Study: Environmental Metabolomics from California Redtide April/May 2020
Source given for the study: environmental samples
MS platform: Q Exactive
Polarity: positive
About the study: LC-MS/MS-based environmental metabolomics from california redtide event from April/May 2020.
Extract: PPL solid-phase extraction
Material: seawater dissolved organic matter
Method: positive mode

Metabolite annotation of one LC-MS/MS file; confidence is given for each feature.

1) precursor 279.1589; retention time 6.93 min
279.159/100.0 <C16H23O4+ (precursor)>;261.149/56.2 <C16H21O3+ (H2O lost)>;179.070/44.8 <C10H11O3+>;247.133/43.6 <C15H19O3+ (CH4O lost)>;201.127/35.4 <C14H17O+ (C2H6O3 lost)>;219.137/32.1 <C14H19O2+ (C2H4O2 lost)>;187.112/31.5 <C13H15O+ (C3H8O3 lost)>;145.101/29.3;219.102/28.7 <C13H15O3+ (C3H8O lost)>;177.091/27.7 <C11H13O2+>;243.138/26.5 <C16H19O2+ (2 H2O lost)>;149.096/26.2 <C10H13O+>;159.117/25.7 <C12H15+>;131.086/24.9;233.154/24.6 <C15H21O2+ (CH2O2 lost)>;107.086/24.1 <C8H11+>;173.132/24.0 <C13H17+>;191.106/23.9 <C12H15O2+ (C4H8O2 lost)>;159.081/23.9 <C11H11O+>;173.096/22.8 <C12H13O+>;119.086/21.4 <C9H11+>;201.091/21.0 <C13H13O2+ (C3H10O2 lost)>;163.075/21.0 <C10H11O2+>;229.122/20.6 <C15H17O2+ (CH6O2 lost)>;105.070/19.5 <C8H9+>;143.086/19.5 <C11H11+>;135.081/19.3;121.101/19.2;109.065/18.8 <C7H9O+>;215.143/18.8 <C15H19O+ (CH2O2 + H2O lost)>;81.070/18.4 <C6H9+>;133.101/18.2;123.081/18.1 <C8H11O+>;157.101/18.0 <C12H13+>;205.122/17.4 <C13H17O2+ (C3H6O2 lost)>;93.070/17.4 <C7H9+>
-> C16H23O4+; most likely C16H22O4 as [M+H]+. No structure assigned. (p = 0.88)

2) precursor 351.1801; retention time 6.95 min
351.179/100.0 <C19H27O6+ (precursor)>;333.170/48.4 <C19H25O5+ (H2O lost)>;287.165/36.1 <C18H23O3+ (CH2O2 + H2O lost)>;273.149/34.0 <C17H21O3+ (C2H6O3 lost)>;109.065/33.9 <C7H9O+>;119.086/33.1 <C9H11+>;107.086/33.0 <C8H11+>;145.101/32.7;95.050/31.3 <C6H7O+>;133.101/31.0;81.070/30.5 <C6H9+>;333.207/29.9;105.070/29.9 <C8H9+>;95.086/29.7 <C7H11+>;319.155/28.5;135.081/28.3;93.070/28.2 <C7H9+>;123.081/27.6 <C8H11O+>;213.128/26.6 <C15H17O+>;121.101/26.3;255.138/26.2 <C17H19O2+ (C2H8O4 lost)>;315.159/26.2 <C19H23O4+ (2 H2O lost)>;149.096/26.2 <C10H13O+>;161.096/25.9 <C11H13O+>;109.102/25.8 <C8H13+>;259.133/25.2 <C16H19O3+ (C3H8O3 lost)>;301.144/25.1 <C18H21O4+ (CH6O2 lost)>;151.075/24.7 <C9H11O2+>;305.176/24.7 <C18H25O4+ (CH2O2 lost)>;159.117/24.5 <C12H15+>;157.101/24.0 <C12H13+>;171.117/24.0 <C13H15+>;227.143/23.4 <C16H19O+>;131.086/23.3;121.065/22.8 <C8H9O+>;147.080/22.5 <C10H11O+>
-> C19H27O6+; most likely C19H26O6 as [M+H]+. No structure assigned. (p = 0.87)

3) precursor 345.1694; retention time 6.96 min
287.128/100.0 <C17H19O4+ (C3H6O lost)>;259.133/63.6 <C16H19O3+ (C4H6O2 lost)>;219.102/60.7 <C13H15O3+>;261.112/54.9 <C15H17O4+ (C5H8O lost)>;285.148/47.9 <C18H21O3+ (C2H4O2 lost)>;345.169/47.1 <C20H25O5+ (precursor)>;303.159/36.0 <C18H23O4+ (C2H2O lost)>;233.117/25.0 <C14H17O3+>;257.154/18.8 <C17H21O2+ (C3H4O3 lost)>;231.101/18.0 <C14H15O3+>;243.138/17.7 <C16H19O2+>;205.122/17.3 <C13H17O2+>;327.159/16.7 <C20H23O4+ (H2O lost)>;267.138/15.8 <C18H19O2+ (C2H6O3 lost)>;231.138/14.9 <C15H19O2+>;177.055/14.5 <C10H9O3+>;107.086/13.0 <C8H11+>;299.164/13.0 <C19H23O3+ (CH2O2 lost)>;241.122/12.1 <C16H17O2+>;217.122/11.6 <C14H17O2+>;245.117/11.4 <C15H17O3+>;201.091/10.7 <C13H13O2+>;213.091/10.1 <C14H13O2+>;191.070/9.8 <C11H11O3+>;177.091/8.9 <C11H13O2+>;93.070/8.8 <C7H9+>;127.075/8.8 <C7H11O2+>;149.096/8.5 <C10H13O+>;173.096/8.5 <C12H13O+>;171.080/8.3 <C12H11O+>;281.153/8.1 <C19H21O2+ (CH2O2 + H2O lost)>;81.071/8.0 <C6H9+>;119.086/7.9 <C9H11+>;215.107/7.9 <C14H15O2+>;151.076/7.9 <C9H11O2+>;239.144/7.9 <C17H19O+>
-> Ion formula C20H25O5+; adduct and structure open. (p = 1.00)

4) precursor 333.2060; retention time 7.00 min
109.065/100.0 <C7H9O+>;277.143/44.0 <C16H21O4+ (C4H8 lost)>;95.050/35.9 <C6H7O+>;333.208/23.4 <C20H29O4+ (precursor)>;223.096/21.0 <C12H15O4+>;165.127/18.4 <C11H17O+>;81.070/15.8 <C6H9+>;315.160/15.4;181.086/13.8 <C10H13O3+>;107.086/13.1 <C8H11+>;315.197/12.2 <C20H27O3+ (H2O lost)>;119.086/11.8 <C9H11+>;287.165/10.9 <C18H23O3+ (C2H6O lost)>;93.070/10.4 <C7H9+>;133.101/10.3;147.117/10.3 <C11H15+>;161.096/9.7 <C11H13O+>;135.081/9.3;105.070/9.3 <C8H9+>;97.065/8.9 <C6H9O+>;269.154/8.9 <C18H21O2+ (C2H8O2 lost)>;159.081/8.9 <C11H11O+>;165.091/8.8 <C10H13O2+>;213.127/8.8 <C15H17O+>;95.086/8.4 <C7H11+>;79.055/8.3 <C6H7+>;171.117/8.0 <C13H15+>;157.101/8.0 <C12H13+>;131.086/8.0;169.086/8.0 <C9H13O3+>;121.065/7.9 <C8H9O+>;91.055/7.8 <C7H7+>;145.101/7.8;255.138/7.7 <C17H19O2+ (C3H10O2 lost)>;149.096/7.6 <C10H13O+>;109.101/7.3 <C8H13+>
-> Ion formula C20H29O4+; adduct and structure open. (p = 1.00)

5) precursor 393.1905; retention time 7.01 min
393.189/100.0 <C21H29O7+ (precursor)>;329.175/84.5 <C20H25O4+ (CH2O2 + H2O lost)>;361.202/54.3;273.112/39.8 <C16H17O4+>;375.180/34.9 <C21H27O6+ (H2O lost)>;107.086/34.2 <C8H11+>;109.065/33.5 <C7H9O+>;135.081/33.0;231.101/31.2 <C14H15O3+>;81.071/31.1 <C6H9+>;93.070/30.9 <C7H9+>;287.164/29.0 <C18H23O3+>;105.070/28.5 <C8H9+>;145.101/27.7;149.060/27.6 <C9H9O2+>;119.086/27.3 <C9H11+>;133.101/26.7;95.050/26.3 <C6H7O+>;121.065/25.9 <C8H9O+>;173.096/25.6 <C12H13O+>;95.086/25.1 <C7H11+>;269.153/25.0 <C18H21O2+>;297.148/25.0 <C19H21O3+ (C2H8O4 lost)>;147.081/24.8 <C10H11O+>;123.081/24.7 <C8H11O+>;137.060/24.6 <C8H9O2+>;343.154/24.4 <C20H23O5+ (CH6O2 lost)>;227.107/24.0 <C15H15O2+>;161.096/24.0 <C11H13O+>;109.102/23.3 <C8H13+>;191.070/23.3 <C11H11O3+>;315.159/23.0 <C19H23O4+ (C2H6O3 lost)>;131.086/22.5;255.138/22.3 <C17H19O2+>;91.055/22.3 <C7H7+>;149.096/22.3 <C10H13O+>
-> C21H29O7+; most likely C21H28O7 as [M+H]+. No structure assigned. (p = 0.84).
Candidates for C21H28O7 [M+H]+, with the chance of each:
COC1=C(C)C2CC(=O)OC3C(O)C4C(C)CC(O)C(=O)C4(C)C(C1=O)C23C 7%
Picrasin G, COC1=C(C)C2(O)CC(=O)OC3CC4C(C)CC(O)C(=O)C4(C)C(C1=O)C32C 5%
Nothospondin, COC1=C(C)C2CC(=O)OC3CC4C(C)C(O)C(O)C(=O)C4(C)C(C1=O)C32C 4%
COC1C(=O)C=C(C)C2CC3OC(=O)CC4C(C)C(O)C5(O)OCC34C5C21C 3%
none of these 81%

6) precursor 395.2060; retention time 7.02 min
345.170/100.0 <C20H25O5+ (CH6O2 lost)>;303.159/94.4 <C18H23O4+ (C3H8O3 lost)>;191.070/31.7 <C11H11O3+>;287.128/31.4;363.181/21.5 <C20H27O6+ (CH4O lost)>;261.148/18.2 <C16H21O3+>;377.197/17.8 <C21H29O6+ (H2O lost)>;259.133/17.5 <C16H19O3+>;285.149/17.0 <C18H21O3+>;219.101/15.6 <C13H15O3+>;261.112/14.9 <C15H17O4+>;245.117/13.5 <C15H17O3+>;107.086/13.5 <C8H11+>;233.117/12.7 <C14H17O3+>;149.060/11.5 <C9H9O2+>;119.086/11.2 <C9H11+>;217.122/11.1 <C14H17O2+>;109.065/11.1 <C7H9O+>;151.075/10.7 <C9H11O2+>;84.081/10.7;173.096/10.6 <C12H13O+>;135.080/10.5;149.096/10.3 <C10H13O+>;161.096/10.3 <C11H13O+>;327.159/10.2 <C20H23O4+ (CH8O3 lost)>;319.154/10.1 <C18H23O5+ (C3H8O2 lost)>;145.101/10.1;95.050/9.9 <C6H7O+>;243.138/9.8 <C16H19O2+>;299.164/9.6 <C19H23O3+ (C2H8O4 lost)>;83.086/9.5 <C6H11+>;111.081/9.3 <C7H11O+>;81.070/9.2 <C6H9+>;95.086/9.2 <C7H11+>;215.107/8.9 <C14H15O2+>;163.075/8.7 <C10H11O2+>
-> Best formula C21H30O7 as [M+H]+; not identified further.

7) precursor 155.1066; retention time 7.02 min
109.101/100.0 <C8H13+ (CH2O2 lost)>;155.107/28.9 <C9H15O2+ (precursor)>;137.096/17.4 <C9H13O+ (H2O lost)>;95.086/6.6 <C7H11+ (C2H4O2 lost)>;81.070/6.6 <C6H9+ (C3H6O2 lost)>;113.060/6.2 <C6H9O2+ (C3H6 lost)>
-> C9H15O2+; most likely C9H14O2 as [M+H]+. No structure assigned. (p = 0.97).
Candidates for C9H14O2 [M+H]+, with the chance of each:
2-nonen-4-olide, CCCCCC1C=CC(=O)O1 43%
2-butan-2-yl-2,3-dihydropyran-6-one, CCC(C)C1CC=CC(=O)O1 5%
2-butyl-3-methyl-2H-furan-5-one, CCCCC1OC(=O)C=C1C 3%
none of these 49%

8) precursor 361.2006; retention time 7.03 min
361.202/100.0 <C21H29O5+ (precursor)>;329.175/66.8 <C20H25O4+ (CH4O lost)>;343.154/55.4;157.041/45.7;269.154/39.4 <C18H21O2+ (C3H8O3 lost)>;119.086/37.5 <C9H11+>;105.070/35.4 <C8H9+>;109.065/35.3 <C7H9O+>;107.086/34.4 <C8H11+>;95.050/33.9 <C6H7O+>;297.149/33.7 <C19H21O3+ (C2H8O2 lost)>;273.113/33.3 <C16H17O4+ (C5H12O lost)>;81.071/32.9 <C6H9+>;157.101/32.7 <C12H13+>;93.070/32.5 <C7H9+>;283.133/32.2 <C18H19O3+ (C3H10O2 lost)>;231.101/32.0 <C14H15O3+>;121.065/31.9 <C8H9O+>;315.160/31.6 <C19H23O4+ (C2H6O lost)>;91.055/30.1 <C7H7+>;95.086/30.1 <C7H11+>;149.060/29.8 <C9H9O2+>;163.075/29.8 <C10H11O2+>;301.145/29.4 <C18H21O4+ (C3H8O lost)>;343.192/29.3 <C21H27O4+ (H2O lost)>;184.133/28.8;145.101/28.3;161.096/28.0 <C11H13O+>;109.102/27.5 <C8H13+>;191.070/27.3 <C11H11O3+>;255.137/27.0 <C17H19O2+>;325.144/27.0;147.081/26.6 <C10H11O+>;159.080/26.0 <C11H11O+>;133.101/25.9;287.165/25.1 <C18H23O3+ (C3H6O2 lost)>
-> Ion formula C21H29O5+; adduct and structure open. (p = 1.00)

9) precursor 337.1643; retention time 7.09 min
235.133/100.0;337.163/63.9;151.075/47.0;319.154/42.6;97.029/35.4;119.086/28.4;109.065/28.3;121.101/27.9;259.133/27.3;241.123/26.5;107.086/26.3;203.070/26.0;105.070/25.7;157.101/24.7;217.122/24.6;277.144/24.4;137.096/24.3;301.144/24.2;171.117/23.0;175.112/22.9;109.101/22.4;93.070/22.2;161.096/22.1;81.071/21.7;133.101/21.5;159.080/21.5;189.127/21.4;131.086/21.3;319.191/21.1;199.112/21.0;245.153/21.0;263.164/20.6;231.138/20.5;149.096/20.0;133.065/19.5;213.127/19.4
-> Unknown.

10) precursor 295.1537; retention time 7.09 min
107.086/100.0 <C8H11+>;295.153/98.3 <C16H23O5+ (precursor)>;125.096/76.7 <C8H13O+>;203.107/69.9 <C13H15O2+ (C3H8O3 lost)>;217.122/65.7 <C14H17O2+ (C2H6O3 lost)>;221.117/56.1 <C13H17O3+ (C3H6O2 lost)>;123.081/55.8 <C8H11O+>;235.132/55.6 <C14H19O3+ (C2H4O2 lost)>;277.144/55.1 <C16H21O4+ (H2O lost)>;153.091/46.2 <C9H13O2+>;263.128/45.9 <C15H19O4+ (CH4O lost)>;175.112/45.6 <C12H15O+>;189.127/38.4 <C13H17O+>;245.117/38.2 <C15H17O3+ (CH6O2 lost)>;161.096/36.5 <C11H13O+>;105.070/35.8 <C8H9+>;109.065/35.7 <C7H9O+>;157.101/35.5 <C12H13+>;133.101/34.4;171.117/34.4 <C13H15+>;119.086/34.2 <C9H11+>;151.075/32.6 <C9H11O2+>;93.070/31.9 <C7H9+>;149.096/31.2 <C10H13O+>;199.112/30.5 <C14H15O+ (C2H8O4 lost)>;147.081/29.0 <C10H11O+>;231.138/29.0 <C15H19O2+ (CH2O2 + H2O lost)>;145.101/28.9;177.091/28.4 <C11H13O2+>;121.101/27.7;95.086/27.7 <C7H11+>;135.080/27.4;95.050/27.1 <C6H7O+>;131.086/27.1;249.148/27.1 <C15H21O3+ (CH2O2 lost)>;81.070/27.0 <C6H9+>
-> Ion formula C16H23O5+; adduct and structure open. (p = 1.00)

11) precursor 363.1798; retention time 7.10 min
303.159/100.0 <C18H23O4+ (C2H4O2 lost)>;345.169/79.7 <C20H25O5+ (H2O lost)>;287.128/37.4 <C17H19O4+ (C3H8O2 lost)>;363.179/32.7 <C20H27O6+ (precursor)>;299.164/30.6 <C19H23O3+ (CH2O2 + H2O lost)>;285.148/27.4 <C18H21O3+ (C2H6O3 lost)>;327.159/27.0 <C20H23O4+ (2 H2O lost)>;191.070/26.8 <C11H11O3+>;219.101/24.0 <C13H15O3+>;261.112/21.0 <C15H17O4+>;259.133/20.6 <C16H19O3+>;261.148/19.8 <C16H21O3+>;257.153/15.2 <C17H21O2+>;149.060/14.9 <C9H9O2+>;233.117/12.7 <C14H17O3+>;83.086/11.5 <C6H11+>;107.086/10.9 <C8H11+>;267.138/10.8 <C18H19O2+ (C2H8O4 lost)>;245.117/10.4 <C15H17O3+>;243.138/9.5 <C16H19O2+>;149.096/9.5 <C10H13O+>;173.096/8.9 <C12H13O+>;151.075/8.4 <C9H11O2+>;105.070/8.4 <C8H9+>;93.070/8.3 <C7H9+>;145.101/8.1;119.086/8.0 <C9H11+>;121.065/7.8 <C8H9O+>;163.075/7.6 <C10H11O2+>;95.086/7.6 <C7H11+>;109.065/7.3 <C7H9O+>;177.055/7.2 <C10H9O3+>;81.070/7.2 <C6H9+>;111.081/7.2 <C7H11O+>;317.174/7.1;191.106/7.1 <C12H15O2+>
-> Ion formula C20H27O6+; adduct and structure open. (p = 1.00)

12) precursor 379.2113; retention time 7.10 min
181.122/100.0 <C11H17O2+>;163.112/44.2 <C11H15O+>;125.060/30.5 <C7H9O2+>;329.175/24.1 <C20H25O4+ (CH6O2 lost)>;361.201/18.1 <C21H29O5+ (H2O lost)>;311.163/17.7 <C20H23O3+ (CH8O3 lost)>;269.153/17.3 <C18H21O2+>;379.211/15.1 <C21H31O6+ (precursor)>;157.101/13.2 <C12H13+>;287.164/12.5 <C18H23O3+ (C3H8O3 lost)>;83.050/12.4 <C5H7O+>;203.107/11.9 <C13H15O2+>;143.070/11.8 <C7H11O3+>;361.162/11.8;115.076/11.6 <C6H11O2+>;301.143/11.3 <C18H21O4+ (C3H10O2 lost)>;145.101/11.1;133.101/10.5;95.050/10.5 <C6H7O+>;107.086/10.4 <C8H11+>;109.065/10.4 <C7H9O+>;283.169/10.1 <C19H23O2+ (C2H8O4 lost)>;343.191/9.9 <C21H27O4+ (2 H2O lost)>;81.070/9.7 <C6H9+>;119.086/9.6 <C9H11+>;121.101/9.0;301.180/8.7 <C19H25O3+ (C2H6O3 lost)>;105.070/8.4 <C8H9+>;149.060/8.4 <C9H9O2+>;343.153/8.3;121.065/8.3 <C8H9O+>;161.096/8.1 <C11H13O+>;93.070/8.1 <C7H9+>;315.159/7.9 <C19H23O4+ (C2H8O2 lost)>;131.086/7.5;149.096/7.5 <C10H13O+>
-> Ion formula C21H31O6+; adduct and structure open. (p = 1.00)

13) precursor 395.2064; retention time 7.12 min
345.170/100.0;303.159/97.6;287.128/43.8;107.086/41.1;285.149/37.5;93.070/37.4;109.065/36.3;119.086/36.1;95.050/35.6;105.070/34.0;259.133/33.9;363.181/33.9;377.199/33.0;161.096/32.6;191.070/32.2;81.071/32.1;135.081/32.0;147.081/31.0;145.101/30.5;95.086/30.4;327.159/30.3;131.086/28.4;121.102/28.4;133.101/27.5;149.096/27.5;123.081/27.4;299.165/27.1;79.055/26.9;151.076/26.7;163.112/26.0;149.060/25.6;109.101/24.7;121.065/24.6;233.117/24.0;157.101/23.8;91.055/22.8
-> Unknown.

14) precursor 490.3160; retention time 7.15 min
490.317/100.0 <C28H44NO6+ (precursor)>;110.097/89.9 <C7H12N+>;472.306/38.9 <C28H42NO5+ (H2O lost)>;416.316/9.7 <C26H42NO3+ (C2H2O3 lost)>;93.070/8.0 <C7H9+>;81.071/4.6 <C6H9+>;109.065/4.4 <C7H9O+>;91.055/3.8 <C7H7+>;95.050/3.8 <C6H7O+>
-> Ion formula C28H44NO6+; adduct and structure open. (p = 1.00)

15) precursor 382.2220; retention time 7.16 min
311.164/100.0 <C20H23O3+ (H9NO3 lost)>;347.185/91.9 <C20H27O5+ (H2O + NH3 lost)>;250.112/83.2;273.112/70.2;329.174/56.2 <C20H25O4+ (2 H2O + NH3 lost)>;365.196/56.0 <C20H29O6+ (NH3 lost)>;182.049/53.0;293.153/49.8 <C20H21O2+ (H11NO4 lost)>;149.060/43.8 <C9H9O2+>;281.138/35.9 <C15H21O5+>;191.070/35.2 <C11H11O3+>;221.117/33.7 <C13H17O3+>;227.107/30.4;203.106/27.5 <C13H15O2+>;265.158/27.2 <C19H21O+>;194.049/23.0;291.123/22.4;309.133/22.3 <C16H21O6+ (C4H11N lost)>;283.169/21.6 <C19H23O2+ (CH9NO4 lost)>;137.096/20.6 <C9H13O+>;269.154/19.7 <C18H21O2+>;255.102/19.4;119.086/18.2 <C9H11+>;287.163/18.1 <C18H23O3+ (C2H9NO3 lost)>;245.117/17.5;263.128/17.2 <C15H19O4+>;229.086/17.1;223.148/16.3 <C17H19+>;267.174/15.1 <C19H23O+>;163.075/15.0 <C10H11O2+>;301.180/14.0 <C19H25O3+ (CH7NO3 lost)>;157.101/14.0 <C12H13+>;209.080/13.5 <C11H13O4+>;133.101/13.2;135.117/13.2 <C10H15+>;181.122/13.0 <C11H17O2+>
-> C20H32NO6+; most likely C20H28O6 as [M+NH4]+. No structure assigned. (p = 0.99)

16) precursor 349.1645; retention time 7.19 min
349.164/100.0 <C19H25O6+ (precursor)>;317.139/41.1 <C18H21O5+ (CH4O lost)>;331.191/33.7;165.055/33.2 <C9H9O3+>;289.144/32.8 <C17H21O4+ (C2H4O2 lost)>;275.128/31.5 <C16H19O4+ (C3H6O2 lost)>;331.154/28.1 <C19H23O5+ (H2O lost)>;271.133/26.8 <C17H19O3+ (C2H6O3 lost)>;107.086/24.6 <C8H11+>;93.070/23.0 <C7H9+>;243.138/22.8 <C16H19O2+>;109.065/22.6 <C7H9O+>;119.086/21.7 <C9H11+>;247.133/21.3 <C15H19O3+>;229.122/20.3 <C15H17O2+>;205.086/20.2 <C12H13O3+>;313.180/20.1;303.159/20.1 <C18H23O4+ (CH2O2 lost)>;149.096/19.6 <C10H13O+>;123.081/19.4 <C8H11O+>;95.086/19.3 <C7H11+>;285.149/19.0 <C18H21O3+ (CH2O2 + H2O lost)>;121.101/18.8;173.096/18.6 <C12H13O+>;81.070/18.3 <C6H9+>;135.080/18.2;121.065/18.0 <C8H9O+>;157.101/17.9 <C12H13+>;105.070/17.7 <C8H9+>;133.101/17.7;131.086/17.6;167.107/17.5 <C10H15O2+>;177.091/17.5 <C11H13O2+>;95.050/17.5 <C6H7O+>;147.080/17.0 <C10H11O+>;161.096/16.6 <C11H13O+>
-> Ion formula C19H25O6+; adduct and structure open. (p = 1.00)

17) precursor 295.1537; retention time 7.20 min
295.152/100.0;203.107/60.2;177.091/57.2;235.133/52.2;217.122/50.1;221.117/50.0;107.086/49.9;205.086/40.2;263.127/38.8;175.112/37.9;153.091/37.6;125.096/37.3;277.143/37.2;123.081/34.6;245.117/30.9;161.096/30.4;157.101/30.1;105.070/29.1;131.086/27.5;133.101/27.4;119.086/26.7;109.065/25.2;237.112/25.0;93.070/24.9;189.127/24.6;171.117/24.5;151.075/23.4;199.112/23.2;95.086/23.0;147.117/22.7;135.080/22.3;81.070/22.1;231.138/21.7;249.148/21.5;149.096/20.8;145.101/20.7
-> Unassigned.

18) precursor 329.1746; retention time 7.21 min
311.164/100.0 <C20H23O3+ (H2O lost)>;269.154/72.4 <C18H21O2+ (C2H4O2 lost)>;329.175/64.5 <C20H25O4+ (precursor)>;265.159/47.2 <C19H21O+ (CH2O2 + H2O lost)>;293.153/46.2 <C20H21O2+ (2 H2O lost)>;162.112/39.1;210.113/30.0;283.170/23.6 <C19H23O2+ (CH2O2 lost)>;157.101/22.7 <C12H13+>;145.101/22.4;119.086/22.1 <C9H11+>;211.115/20.2;223.148/18.9 <C17H19+>;93.070/16.5 <C7H9+>;81.070/15.9 <C6H9+>;107.086/15.6 <C8H11+>;95.086/15.5 <C7H11+>;183.116/15.3 <C14H15+>;105.070/14.6 <C8H9+>;133.101/13.8;95.050/13.1 <C6H7O+>;121.065/13.1 <C8H9O+>;143.085/12.6 <C11H11+>;147.080/12.6 <C10H11O+>;109.065/12.5 <C7H9O+>;135.080/12.2;91.055/11.9 <C7H7+>;109.101/11.7 <C8H13+>;173.096/11.6 <C12H13O+>;123.081/11.6 <C8H11O+>;163.114/11.4;247.150/11.4;149.096/11.4 <C10H13O+>;243.138/11.1 <C16H19O2+ (C4H6O2 lost)>;131.086/11.0;267.174/11.0 <C19H23O+ (CH2O3 lost)>
-> Ion formula C20H25O4+; adduct and structure open. (p = 1.00)
